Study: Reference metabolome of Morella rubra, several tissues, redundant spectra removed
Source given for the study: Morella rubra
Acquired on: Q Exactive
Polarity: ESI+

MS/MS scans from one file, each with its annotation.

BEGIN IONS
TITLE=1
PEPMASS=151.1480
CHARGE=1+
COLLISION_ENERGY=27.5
151.1481 8 C11H19+ (precursor)
110.1046 2
109.1014 50 C8H13+ (C3H6 lost)
105.0702 3
96.0893 4
95.0859 100 C7H11+ (C4H8 lost)
95.0496 2
93.0704 5 C7H9+ (C4H10 lost)
81.0705 47 C6H9+ (C5H10 lost)
79.0548 5 C6H7+ (C5H12 lost)
69.0706 5 C5H9+ (C6H10 lost)
68.0582 2
67.0550 86 C5H7+ (C6H12 lost)
65.0393 2
55.0550 6 C4H7+ (C7H12 lost)
END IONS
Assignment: The ion is C11H19+.

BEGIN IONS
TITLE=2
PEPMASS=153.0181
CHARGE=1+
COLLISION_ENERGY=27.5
153.0182 100 C7H5O4+ (precursor)
144.0375 1
143.0339 43
125.0234 19 C6H5O3+ (CO lost)
123.0077 2
107.0131 10
97.0288 9 C5H5O2+ (C2O2 lost)
80.0218 1
79.0185 52 C5H3O+ (C2H2O3 lost)
69.0342 2
55.0187 1
51.0238 5 C4H3+ (C3H2O4 lost)
50.0160 2
END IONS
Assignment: Gallic acid, O=C(O)c1cc(O)c(O)c(O)c1; C7H6O5, [M+H-H2O]+. No standard was run.
Ranked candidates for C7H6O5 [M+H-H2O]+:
  Gallic acid, O=C(O)c1cc(O)c(O)c(O)c1 0.98
  none of these 0.02

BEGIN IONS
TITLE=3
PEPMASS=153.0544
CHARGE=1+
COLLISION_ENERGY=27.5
112.0475 3
111.0443 100 C6H7O2+ (C2H2O lost)
83.0498 7 C5H7O+ (C3H2O2 lost)
71.9409 2
65.0393 3
55.0551 7 C4H7+ (C4H2O3 lost)
END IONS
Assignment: The ion is C8H9O3+.
Ranked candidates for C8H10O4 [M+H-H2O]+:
  5-hydroxy-3-methyl-5-(2-oxopropyl)furan-2-one, CC(=O)CC1(O)C=C(C)C(=O)O1 0.06
  2,5-Bis(hydroxymethyl)furan monoacetate, CC(=O)OCc1ccc(CO)o1 0.04
  none of these 0.90

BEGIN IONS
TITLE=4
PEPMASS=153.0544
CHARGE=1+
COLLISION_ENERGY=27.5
111.0443 100 C6H7O2+ (C2H2O lost)
83.0497 7 C5H7O+ (C3H2O2 lost)
55.0551 7 C4H7+ (C4H2O3 lost)
END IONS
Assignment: The ion is C8H9O3+.
Ranked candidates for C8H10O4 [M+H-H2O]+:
  5-hydroxy-3-methyl-5-(2-oxopropyl)furan-2-one, CC(=O)CC1(O)C=C(C)C(=O)O1 0.06
  2,5-Bis(hydroxymethyl)furan monoacetate, CC(=O)OCc1ccc(CO)o1 0.04
  none of these 0.90

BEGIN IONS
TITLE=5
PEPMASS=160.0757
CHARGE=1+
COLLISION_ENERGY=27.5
160.0757 100 C10H10NO+ (precursor)
154.9645 4
142.0654 3 C10H8N+ (H2O lost)
142.0348 4
137.0294 5
133.0648 5 C9H9O+ (HCN lost)
132.0808 18 C9H10N+ (CO lost)
119.0190 9
118.9675 9
118.0653 3 C8H8N+ (C2H2O lost)
117.0577 10 C8H7N+•
116.1071 3
115.0545 19 C9H7+ (CH3NO lost)
114.0916 4
105.0702 8 C8H9+ (C2HNO lost)
60.0452 4 C2H6NO+ (C8H4 lost)
59.0612 6
56.9656 6
END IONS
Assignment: The ion is C10H10NO+.

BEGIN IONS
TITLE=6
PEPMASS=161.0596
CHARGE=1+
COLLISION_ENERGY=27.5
161.0596 11 C10H9O2+ (precursor)
143.0601 4
133.0648 47 C9H9O+ (CO lost)
131.0491 6 C9H7O+ (CH2O lost)
118.0415 20 C8H6O+•
115.0544 29 C9H7+ (CH2O2 lost)
106.0735 2
105.0702 100 C8H9+ (C2O2 lost)
103.0546 23 C8H7+ (C2H2O2 lost)
95.0496 5 C6H7O+ (C4H2O lost)
91.0546 5 C7H7+ (C3H2O2 lost)
90.0469 4
79.0549 19 C6H7+ (C4H2O2 lost)
55.0187 5 C3H3O+ (C7H6O lost)
53.0395 2
END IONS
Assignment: The ion is C10H9O2+.
Ranked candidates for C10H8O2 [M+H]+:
  Viburtinal, Cc1cocc2c(C=O)ccc1-2 0.09
  3-methyl-1-benzofuran-7-carbaldehyde, Cc1coc2c(C=O)cccc12 0.04
  none of these 0.87

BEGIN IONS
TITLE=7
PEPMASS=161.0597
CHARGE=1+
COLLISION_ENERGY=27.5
161.0596 19 C10H9O2+ (precursor)
146.0362 5
143.0604 4
133.1010 6
133.0648 47 C9H9O+ (CO lost)
131.0493 5 C9H7O+ (CH2O lost)
121.0635 3
119.0857 7
118.0414 20 C8H6O+•
115.0544 27 C9H7+ (CH2O2 lost)
106.0731 3
105.0702 100 C8H9+ (C2O2 lost)
103.0546 23 C8H7+ (C2H2O2 lost)
95.0496 5 C6H7O+ (C4H2O lost)
91.0547 8 C7H7+ (C3H2O2 lost)
90.0469 4
79.0549 18 C6H7+ (C4H2O2 lost)
55.0187 5 C3H3O+ (C7H6O lost)
END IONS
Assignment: The ion is C10H9O2+.
Ranked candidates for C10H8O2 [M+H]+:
  Viburtinal, Cc1cocc2c(C=O)ccc1-2 0.09
  3-methyl-1-benzofuran-7-carbaldehyde, Cc1coc2c(C=O)cccc12 0.04
  none of these 0.87

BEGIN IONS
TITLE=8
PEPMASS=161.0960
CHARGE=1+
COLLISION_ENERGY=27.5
161.0960 100 C11H13O+ (precursor)
159.0804 5
146.0726 5 C10H10O+•
145.0647 4 C10H9O+ (CH4 lost)
143.0854 7 C11H11+ (H2O lost)
133.1011 8 C10H13+ (CO lost)
133.0649 4 C9H9O+ (C2H4 lost)
132.0573 2
131.0854 2 C10H11+ (CH2O lost)
128.0620 6 C10H8+•
119.0857 7 C9H11+ (C2H2O lost)
117.0703 2 C9H9+ (C2H4O lost)
115.0544 2 C9H7+ (C2H6O lost)
105.0702 20 C8H9+ (C3H4O lost)
93.0704 2 C7H9+ (C4H4O lost)
91.0547 6 C7H7+ (C4H6O lost)
79.0547 2 C6H7+ (C5H6O lost)
69.0342 8 C4H5O+ (C7H8 lost)
END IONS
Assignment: The ion is C11H13O+.
